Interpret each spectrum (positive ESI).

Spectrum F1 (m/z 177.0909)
79.0549 ... 1 [C6H7+]
85.0289 ... 1
88.9688 ... 1
89.0603 ... 3
91.0547 ... 3 [C7H7+]
93.0705 ... 2 [C7H9+]
95.0496 ... 2 [C6H7O+]
105.0703 ... 2 [C8H9+]
107.0859 ... 4 [C8H11+]
109.0651 ... 2 [C7H9O+]
117.0371 ... 5
117.0700 ... 1 [C9H9+]
121.0652 ... 1 [C8H9O+]
121.1013 ... 3
125.9610 ... 1
128.9509 ... 5
131.0014 ... 1
131.0856 ... 5 [C10H11+]
132.0806 ... 1
135.0805 ... 22
135.9455 ... 2
145.0318 ... 16
146.9612 ... 3
149.0124 ... 3
149.0961 ... 22
153.9559 ... 1
158.9615 ... 1
159.0802 ... 2 [C11H11O+]
160.0757 ... 5
162.0674 ... 1
177.0908 ... 100 [precursor]
Annotation: Composition C11H13O2+; not identified further. Elutes at 1.6 min.

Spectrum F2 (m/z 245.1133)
80.9484 ... 1
137.0710 ... 3 [C7H9N2O+]
150.0787 ... 1
151.0867 ... 1 [C8H11N2O+]
163.0866 ... 1
168.0893 ... 1
170.0809 ... 1
184.0843 ... 1
186.0999 ... 23
197.0921 ... 2 [C9H13N2O3+]
199.1077 ... 2 [C9H15N2O3+]
209.0920 ... 5 [C10H13N2O3+]
227.1024 ... 1 [C10H15N2O4+]
230.0897 ... 16 [C9H14N2O5+•]
245.1136 ... 100 [precursor]
Annotation: Composition C10H17N2O5+; not identified further. Class: Carboxylic acids and derivatives. Elutes at 0.8 min.

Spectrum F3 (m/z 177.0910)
79.0546 ... 1 [C6H7+]
85.0289 ... 1 [C4H5O2+]
87.0444 ... 1 [C4H7O2+]
88.9690 ... 2
89.0604 ... 2
91.0547 ... 4 [C7H7+]
93.0705 ... 3 [C7H9+]
95.0496 ... 3 [C6H7O+]
105.0702 ... 3 [C8H9+]
107.0859 ... 5 [C8H11+]
107.9510 ... 2
109.0651 ... 2 [C7H9O+]
113.0597 ... 2 [C6H9O2+]
117.0370 ... 4
117.0698 ... 1 [C9H9+]
121.0649 ... 1 [C8H9O+]
121.1015 ... 3
125.9611 ... 1
128.9510 ... 9
131.0015 ... 1
131.0856 ... 5 [C10H11+]
132.0806 ... 1
135.0806 ... 22
135.9456 ... 3
145.0319 ... 15
146.9615 ... 5
149.0119 ... 5
149.0235 ... 1
149.0962 ... 22
153.9559 ... 2
158.9609 ... 1
159.0806 ... 3 [C11H11O+]
160.0758 ... 10
162.0677 ... 2
167.0227 ... 1
177.0907 ... 100 [precursor]
Annotation: Composition C11H13O2+; not identified further. Elutes at 1.3 min.

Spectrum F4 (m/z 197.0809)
79.0548 ... 5 [C6H7+]
81.0341 ... 100 [C5H5O+]
81.0705 ... 8 [C6H9+]
91.0547 ... 5 [C7H7+]
93.0704 ... 8 [C7H9+]
95.0497 ... 14 [C6H7O+]
95.0860 ... 10 [C7H11+]
97.0652 ... 4 [C6H9O+]
99.0446 ... 32 [C5H7O2+]
105.0704 ... 8 [C8H9+]
107.0496 ... 8 [C7H7O+]
107.0859 ... 14 [C8H11+]
109.0652 ... 17 [C7H9O+]
109.1016 ... 11 [C8H13+]
119.0857 ... 9 [C9H11+]
121.0652 ... 5 [C8H9O+]
123.0807 ... 19
133.0651 ... 4 [C9H9O+]
133.1013 ... 18
135.0798 ... 3
135.1169 ... 13
137.0601 ... 11 [C8H9O2+]
137.0962 ... 20
138.0914 ... 3
139.0753 ... 13 [C8H11O2+]
141.0546 ... 8 [C7H9O3+]
151.0756 ... 17 [C9H11O2+]
151.1122 ... 6
152.1069 ... 7
161.0961 ... 14
166.1229 ... 3
169.1340 ... 3
179.0697 ... 7
179.1062 ... 35
197.0798 ... 23 [precursor]
Annotation: Composition C10H13O4+; not identified further. Elutes at 2.3 min.

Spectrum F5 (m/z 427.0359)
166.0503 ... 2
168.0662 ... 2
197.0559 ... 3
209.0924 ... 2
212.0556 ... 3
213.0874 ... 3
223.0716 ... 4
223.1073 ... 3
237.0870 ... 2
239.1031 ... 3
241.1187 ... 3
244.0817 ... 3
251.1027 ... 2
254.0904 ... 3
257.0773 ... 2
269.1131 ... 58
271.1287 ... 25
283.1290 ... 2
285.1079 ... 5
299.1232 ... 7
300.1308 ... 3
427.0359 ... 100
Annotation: No annotation. Elutes at 1.6 min.

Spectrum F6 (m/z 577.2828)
84.0450 ... 16 [C4H6NO+]
86.0970 ... 57 [C5H12N+]
87.0560 ... 6 [C3H7N2O+]
102.0554 ... 38 [C4H8NO2+]
120.0658 ... 26 [C4H10NO3+]
130.0500 ... 6 [C5H8NO3+]
138.0912 ... 7 [C8H12NO+]
140.0708 ... 9 [C7H10NO2+]
141.1023 ... 13 [C7H13N2O+]
155.1180 ... 23 [C8H15N2O+]
167.0814 ... 5 [C8H11N2O2+]
169.0968 ... 5 [C8H13N2O2+]
183.1129 ... 27 [C9H15N2O2+]
185.0924 ... 18 [C8H13N2O3+]
195.0771 ... 6 [C9H11N2O3+]
200.1395 ... 100 [C9H18N3O2+]
201.1230 ... 6
203.1028 ... 13 [C8H15N2O4+]
211.1078 ... 48 [C10H15N2O3+]
213.0869 ... 13 [C9H13N2O4+]
221.1127 ... 8
228.1344 ... 82 [C10H18N3O3+]
231.0975 ... 10 [C9H15N2O5+]
252.1348 ... 5 [C12H18N3O3+]
296.1243 ... 24 [C13H18N3O5+]
298.1398 ... 19 [C13H20N3O5+]
314.1345 ... 19 [C11H18N6O5+•]
322.1396 ... 6
332.1457 ... 8 [C13H22N3O7+]
339.1662 ... 5 [C14H27O9+]
340.1495 ... 9
350.1558 ... 6
357.1768 ... 40 [C14H29O10+]
458.2237 ... 10
541.2599 ... 6
559.2746 ... 8 [C23H39N6O10+]
Annotation: C23H41N6O11+; most likely C23H40N6O11 as [M+H]+. No structure assigned. Class: Carboxylic acids and derivatives. Elutes at 2.2 min.

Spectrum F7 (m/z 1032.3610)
81.0340 ... 9 [C5H5O+]
85.0290 ... 51 [C4H5O2+]
97.0289 ... 16 [C5H5O2+]
99.0446 ... 4 [C5H7O2+]
109.0287 ... 35 [C6H5O2+]
127.0391 ... 66 [C6H7O3+]
133.0496 ... 3
145.0495 ... 39 [C6H9O4+]
163.0599 ... 4 [C6H11O5+]
169.0494 ... 19 [C8H9O4+]
187.0601 ... 61 [C8H11O5+]
205.0706 ... 100 [C8H13O6+]
325.1127 ... 10
349.1122 ... 4
367.1232 ... 10
Annotation: C38H66NO31+; most likely C38H62O31 as [M+NH4]+. No structure assigned. Class: Organooxygen compounds. Elutes at 1.9 min.
Chance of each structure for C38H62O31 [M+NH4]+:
6-O-acetyl-alpha-cyclodextrin, CC(=O)OCC1OC2OC3C(CO)OC(OC4C(CO)OC(OC5C(CO)OC(OC6C(CO)OC(OC7C(CO)OC(OC1C(O)C2O)C(O)C7O)C(O)C6O)C(O)C5O)C(O)C4O)C(O)C3O: 18%
CC(=O)OC1C(O)C2OC(CO)C1OC1OC(CO)C(OC3OC(CO)C(OC4OC(CO)C(OC5OC(CO)C(OC6OC(CO)C(O2)C(O)C6O)C(O)C5O)C(O)C4O)C(O)C3O)C(O)C1O: 6%
something else: 76%

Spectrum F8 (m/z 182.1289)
82.0657 ... 3 [C5H8N+]
83.0610 ... 6 [C4H7N2+]
84.0815 ... 4 [C5H10N+]
86.0969 ... 3 [C5H12N+]
95.0607 ... 3 [C5H7N2+]
96.0815 ... 4 [C6H10N+]
97.0766 ... 8 [C5H9N2+]
100.0762 ... 4 [C5H10NO+]
100.1125 ... 2 [C6H14N+]
109.0761 ... 4 [C6H9N2+]
110.0968 ... 3 [C7H12N+]
111.0921 ... 9 [C6H11N2+]
112.9670 ... 6
114.0914 ... 2 [C6H12NO+]
123.0919 ... 7
124.0869 ... 4 [C6H10N3+]
124.1126 ... 2 [C8H14N+]
125.1075 ... 4 [C7H13N2+]
126.1030 ... 3 [C6H12N3+]
127.1234 ... 2 [C7H15N2+]
137.1073 ... 7
139.0867 ... 4 [C7H11N2O+]
139.1230 ... 3 [C8H15N2+]
140.1183 ... 2 [C7H14N3+]
140.9613 ... 2
152.1184 ... 7 [C8H14N3+]
153.1024 ... 4 [C8H13N2O+]
155.1179 ... 18 [C8H15N2O+]
155.1543 ... 5
158.9725 ... 4
164.0705 ... 3
164.1179 ... 8 [C9H14N3+]
165.1020 ... 5 [C9H13N2O+]
165.1377 ... 4
176.9809 ... 6
182.1290 ... 100 [precursor]
Annotation: C9H16N3O+; most likely C9H15N3O as [M+H]+. No structure assigned. Elutes at 0.5 min.

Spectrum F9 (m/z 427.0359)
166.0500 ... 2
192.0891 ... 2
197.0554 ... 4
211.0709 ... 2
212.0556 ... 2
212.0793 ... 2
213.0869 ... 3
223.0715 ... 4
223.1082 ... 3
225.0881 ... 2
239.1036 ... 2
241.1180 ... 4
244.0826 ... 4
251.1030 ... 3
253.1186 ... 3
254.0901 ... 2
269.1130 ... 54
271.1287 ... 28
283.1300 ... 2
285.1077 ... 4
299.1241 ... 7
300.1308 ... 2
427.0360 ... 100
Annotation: Unassigned. Elutes at 1.5 min.

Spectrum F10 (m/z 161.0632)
81.0342 ... 12 [C5H5O+]
82.0420 ... 2
84.0451 ... 2
84.0815 ... 3
95.0497 ... 3 [C6H7O+]
99.0446 ... 54 [C5H7O2+]
100.0478 ... 2
104.0711 ... 2
113.0601 ... 3 [C6H9O2+]
115.0581 ... 2
117.0550 ... 4
117.0736 ... 7 [C6H13S+]
119.9880 ... 9
137.9984 ... 5
143.0525 ... 3 [C7H11OS+]
144.0658 ... 2
161.0631 ... 100 [precursor]
Annotation: Composition C7H13O2S+; not identified further. This ion alone may not settle the call. Elutes at 0.6 min.

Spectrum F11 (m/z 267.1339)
81.0704 ... 3
84.0450 ... 5 [C4H6NO+]
85.0654 ... 8 [C5H9O+]
101.0714 ... 5 [C4H9N2O+]
103.0396 ... 5 [C4H7O3+]
113.0601 ... 21 [C6H9O2+]
120.0811 ... 75 [C8H10N+]
123.0807 ... 15
135.0805 ... 7
145.0860 ... 16 [C7H13O3+]
149.0963 ... 5
166.0863 ... 100 [C9H12NO2+]
203.1197 ... 4
207.1371 ... 3
221.1290 ... 19 [C12H17N2O2+]
231.1164 ... 3
249.1245 ... 18 [C13H17N2O3+]
249.1510 ... 3
250.1066 ... 3
267.1324 ... 41 [precursor]
Annotation: C13H19N2O4+; most likely C13H18N2O4 as [M+H]+. No structure assigned. Class: Carboxylic acids and derivatives. Elutes at 2.5 min.

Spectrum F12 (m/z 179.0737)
75.0448 ... 5 [C3H7O2+]
89.0239 ... 4 [C3H5O3+]
99.0445 ... 15 [C5H7O2+]
117.0549 ... 100 [C5H9O3+]
179.0737 ... 10 [precursor]
Annotation: C7H14O3S, [M+H]+: C[S+](C)CCC(O)CC(=O)[O-] or an isomer (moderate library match). Class: Organic acids and derivatives / Hydroxy acids and derivatives. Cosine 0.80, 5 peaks. Elutes at 0.6 min.

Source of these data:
Source given for the study: environmental samples
MS platform: Q Exactive
Run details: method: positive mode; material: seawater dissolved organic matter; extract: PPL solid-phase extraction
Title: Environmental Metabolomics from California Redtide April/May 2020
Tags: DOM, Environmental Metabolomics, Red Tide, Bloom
